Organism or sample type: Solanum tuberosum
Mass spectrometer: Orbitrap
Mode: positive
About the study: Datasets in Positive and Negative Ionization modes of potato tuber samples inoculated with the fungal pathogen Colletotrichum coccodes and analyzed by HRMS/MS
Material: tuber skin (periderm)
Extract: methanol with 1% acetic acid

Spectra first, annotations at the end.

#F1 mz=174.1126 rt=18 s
> 50 % at m/z 142.0863 [C7H12NO2+ loss of CH4O].
15–50 % at m/z 128.1072 [C7H14NO+ loss of CH2O2],156.1020 [C8H14NO2+ loss of H2O].
4–15 % at m/z 81.0706 [C6H9+ loss of C2H7NO3],124.0759 [C7H10NO+ loss of CH6O2],125.0599 [C7H9O2+ loss of CH7NO],174.1127 [C8H16NO3+ precursor].
≤ 4 % at m/z 56.0504,96.0451,96.0813,110.0969.
#F2 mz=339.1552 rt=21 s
> 50 % at m/z 160.0757 [C10H10NO+].
4–15 % at m/z 177.1023 [C10H13N2O+],322.1288 [C16H20NO6+ loss of NH3],339.1554 [C16H23N2O6+ precursor].
#F3 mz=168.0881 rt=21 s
> 50 % at m/z 126.0664 [C5H8N3O+ loss of CH2N2],151.0615 [C6H7N4O+ loss of NH3].
15–50 % at m/z 168.0880 [C6H10N5O+ precursor].
#F4 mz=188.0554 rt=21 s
> 50 % at m/z 142.0499 [C6H8NO3+ loss of CH2O2].
15–50 % at m/z 114.0553 [C5H8NO2+ loss of C2H2O3],170.0448 [C7H8NO4+ loss of H2O].
4–15 % at m/z 56.0504 [C3H6N+],84.0451 [C4H6NO+],87.0083 [C3H3O3+],102.0554 [C4H8NO2+ loss of C3H2O3],170.0812.
≤ 4 % at m/z 142.0859,152.0342.
#F5 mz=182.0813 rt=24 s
> 50 % at m/z 136.0757 [C8H10NO+ loss of CH2O2].
15–50 % at m/z 119.0494 [C8H7O+ loss of CH5NO2],123.0443 [C7H7O2+ loss of C2H5NO],147.0440 [C9H7O2+ loss of H2O + NH3],150.0550 [C8H8NO2+ loss of CH4O],165.0547 [C9H9O3+ loss of NH3].
4–15 % at m/z 91.0548 [C7H7+ loss of C2H5NO3],95.0495 [C6H7O+ loss of C3H5NO2],182.0810 [C9H12NO3+ precursor].
#F6 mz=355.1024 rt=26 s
> 50 % at m/z 163.0390 [C9H7O3+].
4–15 % at m/z 117.0338 [C8H5O+],135.0442 [C8H7O2+],145.0283 [C9H5O2+].
≤ 4 % at m/z 111.0446.
#F7 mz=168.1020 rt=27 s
> 50 % at m/z 151.0752 [C9H11O2+ loss of NH3].
15–50 % at m/z 91.0548 [C7H7+ benzyl/tropylium],119.0494 [C8H7O+ loss of CH7NO],126.0663,151.0617.
≤ 4 % at m/z 84.9605,95.0497 [C6H7O+ loss of C3H7NO],136.0516,137.0598 [C8H9O2+ loss of CH5N].
#F8 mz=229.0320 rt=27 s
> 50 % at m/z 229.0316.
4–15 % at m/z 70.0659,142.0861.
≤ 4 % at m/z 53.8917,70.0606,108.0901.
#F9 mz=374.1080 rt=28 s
> 50 % at m/z 124.0395 [C6H6NO2+],198.0762 [C9H12NO4+].
15–50 % at m/z 85.0291 [C4H5O2+],106.0291 [C6H4NO+],141.0183 [C6H5O4+],180.0657 [C9H10NO3+],374.1075 [C15H20NO10+ precursor].
4–15 % at m/z 73.0292 [C3H5O2+],95.0133 [C5H3O2+],113.0237 [C5H5O3+],131.0339 [C5H7O4+].
≤ 4 % at m/z 57.0344,71.0136,101.0238,103.0394,108.0813,138.0548,159.0288,212.0888.
#F10 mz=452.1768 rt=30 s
> 50 % at m/z 73.0292 [C3H5O2+],97.0288 [C5H5O2+],115.0394 [C5H7O3+],141.0547 [C7H9O3+].
15–50 % at m/z 57.0344 [C3H5O+],69.0343 [C4H5O+],85.0291 [C4H5O2+],109.0287 [C6H5O2+],127.0392 [C6H7O3+],145.0495 [C6H9O4+].
4–15 % at m/z 61.0292 [C2H5O2+],62.0667,72.0923,104.1259,133.0498 [C5H9O4+],149.0024,177.0556 [C10H9O3+],237.0759 [C12H13O5+],267.0855,295.1024 [C11H19O9+].
#F11 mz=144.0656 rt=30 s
> 50 % at m/z 84.0450 [C4H6NO+ loss of C2H4O2].
15–50 % at m/z 84.9603.
4–15 % at m/z 116.0708 [C5H10NO2+ loss of CO],144.0654 [C6H10NO3+ precursor].
≤ 4 % at m/z 102.9706.
#F12 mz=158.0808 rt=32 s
> 50 % at m/z 140.0702 [C7H10NO2+ loss of H2O].
15–50 % at m/z 112.0757 [C6H10NO+ loss of CH2O2],158.0809 [C7H12NO3+ precursor].
4–15 % at m/z 55.0186 [C3H3O+],69.0705 [C5H9+ loss of C2H3NO3],70.0657 [C4H8N+ loss of C3H4O3],95.0494 [C6H7O+ loss of CH5NO2],97.0077,97.0650 [C6H9O+ loss of CH3NO2],122.0599 [C7H8NO+ loss of 2 H2O],123.0438,125.0024.
≤ 4 % at m/z 98.0605,111.9683,113.0596.
#F13 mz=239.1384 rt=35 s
> 50 % at m/z 151.0386 [C8H7O3+ loss of C4H12N2].
15–50 % at m/z 222.1117 [C12H16NO3+ loss of NH3],239.1382 [C12H19N2O3+ precursor].
4–15 % at m/z 72.0814 [C4H10N+],89.1077 [C4H13N2+].
#F14 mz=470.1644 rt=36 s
> 50 % at m/z 139.0386 [C7H7O3+],273.0749 [C15H13O5+].
15–50 % at m/z 119.0491 [C8H7O+],123.0439 [C7H7O2+],151.0386 [C8H7O3+],245.0799 [C14H13O4+].
4–15 % at m/z 85.0288 [C4H5O2+],107.0492 [C7H7O+],147.0436 [C9H7O2+],255.0650 [C15H11O4+].
≤ 4 % at m/z 95.0496,133.0642.
#F15 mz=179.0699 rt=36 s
> 50 % at m/z 137.0594 [C8H9O2+ loss of C2H2O].
15–50 % at m/z 119.0491 [C8H7O+ loss of C2H4O2].
4–15 % at m/z 91.0546 [C7H7+ loss of C3H4O3],147.0436 [C9H7O2+ loss of CH4O].
≤ 4 % at m/z 134.0962,151.0749.
#F16 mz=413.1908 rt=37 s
> 50 % at m/z 163.0385 [C9H7O3+].
15–50 % at m/z 70.0658 [C4H8N+],329.1484 [C18H21N2O4+ loss of CH8O4],413.1907 [C19H29N2O8+ precursor].
4–15 % at m/z 72.0814 [C4H10N+],150.0910 [C9H12NO+],167.1173 [C9H15N2O+],234.1118 [C13H16NO3+],395.1797 [C19H27N2O7+ loss of H2O].
≤ 4 % at m/z 89.1076,135.0440,145.0280,180.1015,197.1279,198.1119,216.1235,232.0968,251.1385,359.1598,377.1701.
#F17 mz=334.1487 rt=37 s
> 50 % at m/z 137.0230 [C7H5O3+],155.0334 [C7H7O4+].
15–50 % at m/z 85.0288 [C4H5O2+],137.0593 [C8H9O2+].
4–15 % at m/z 69.0341 [C4H5O+],97.0287 [C5H5O2+],127.0388 [C6H7O3+],145.0492 [C6H9O4+],155.0698 [C8H11O3+].
≤ 4 % at m/z 61.0290,81.0339,109.0284,263.0891.
#F18 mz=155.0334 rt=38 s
> 50 % at m/z 137.0231 [C7H5O3+ loss of H2O].
15–50 % at m/z 72.9377,113.9637,131.9740.
4–15 % at m/z 90.9481,108.9583,109.0286 [C6H5O2+ loss of CH2O2],155.0335 [C7H7O4+ precursor].
≤ 4 % at m/z 81.0340 [C5H5O+ loss of C2H2O3],111.0441 [C6H7O2+ loss of CO2],127.0392 [C6H7O3+ loss of CO].

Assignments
F1 (174.1126): Likely formula C8H15NO3 ([M+H]+, ion C8H16NO3+).
F2 (339.1552): Composition C16H23N2O6+; not identified further.
F3 (168.0881): Likely formula C6H9N5O ([M+H]+, ion C6H10N5O+). Estimated probability 0.99.
F4 (188.0554): Composition C7H10NO5+; not identified further.
Candidates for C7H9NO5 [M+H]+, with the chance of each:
- Macpca, O=C(O)CC(=O)NC1(C(=O)O)CC1, p=22%
- none of these, p=78%
F5 (182.0813): Composition C9H12NO3+; not identified further.
F6 (355.1024): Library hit: Chlorogenic Acid; C16H18O9; [M+H]+; OC1(C(=O)O)CC(O)C(O)C(OC(=O)C=Cc2ccc(O)c(O)c2)C1. The isomer Cryptochlorogenic acid (O=C(C=Cc1ccc(O)c(O)c1)OC1C(O)CC(O)(C(=O)O)CC1O) fits about as well.
F7 (168.1020): C9H13NO2, seen as [M+H]+. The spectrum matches 3-methoxytyramine, COc1cc(CCN)ccc1O (MSI level 2).
F8 (229.0320): Not annotated.
F9 (374.1080): Likely formula C15H19NO10 ([M+H]+, ion C15H20NO10+). Estimated probability 0.96.
Candidates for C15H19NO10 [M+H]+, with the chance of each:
- O=C(OCC(O)COC1OC(C(=O)O)C(O)C(O)C1O)c1cccnc1 (in silico), p=15%
- O=C(OCC(CO)OC1OC(C(=O)O)C(O)C(O)C1O)c1cccnc1 (in silico), p=6%
- none of these, p=79%
F10 (452.1768): Likely formula C18H26O12 ([M+NH4]+, ion C18H30NO12+). Likely class: Organooxygen compounds. Estimated probability 1.00.
Candidates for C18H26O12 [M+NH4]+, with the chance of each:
- COc1cc(OC2OC(COC3OCC(O)C(O)C3O)C(O)C(O)C2O)ccc1O, p=30%
- Capparoside a, COc1cc(O)ccc1OC1OC(COC2OCC(O)C(O)C2O)C(O)C(O)C1O, p=11%
- none of these, p=59%
F11 (144.0656): Composition C6H10NO3+; not identified further. Likely class: Carboxylic acids and derivatives. Estimated probability 1.00.
Candidates, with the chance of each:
- Methyl L-pyroglutamate, COC(=O)C1CCC(O)=N1 as [M+H]+, p=37%
- Glutamic acid gamma methyl ester, COC(=O)CCC(N)C(=O)O as [M+H-H2O]+, p=5%
- methyl glutamate, COC(=O)C(N)CCC(=O)O as [M+H-H2O]+, p=4%
- none of these, p=54%
F12 (158.0808): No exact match. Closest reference: swainsonine, OC1CN2CCCC(O)C2C1O ([M+H]+ 174.1125), shifted by -16.0313 (-CH4). Likely C7H11NO3, observed as [M+H]+. The scaffold is a hypothesis.
F13 (239.1384): Likely formula C12H18N2O3 ([M+H]+, ion C12H19N2O3+).
Candidates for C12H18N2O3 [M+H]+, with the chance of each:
- COc1cc(C(=O)NCCCCN)ccc1O (in silico), p=21%
- none of these, p=79%
F14 (470.1644): Likely formula C21H24O11 ([M+NH4]+, ion C21H28NO11+).
F15 (179.0699): Composition C10H11O3+; not identified further.
F16 (413.1908): Likely formula C19H28N2O8 ([M+H]+, ion C19H29N2O8+). Estimated probability 0.97.
Candidates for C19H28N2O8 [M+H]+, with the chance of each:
- O=C(C=Cc1ccc(O)c(O)c1)NCCCCNCC(=O)C(O)C(O)C(O)CO (in silico), p=17%
- none of these, p=83%
F17 (334.1487): Likely formula C14H20O8 ([M+NH4]+, ion C14H24NO8+). Likely class: Organooxygen compounds.
Candidates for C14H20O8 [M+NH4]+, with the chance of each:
- vanilloloside, COc1cc(CO)ccc1OC1OC(CO)C(O)C(O)C1O, p=16%
- none of these, p=84%
F18 (155.0334): Level 2: 2,5-dihydroxybenzoic acid | C7H6O4 | [M+H]+ | O=C(O)c1cc(O)ccc1O May be an in-source fragment of F17.
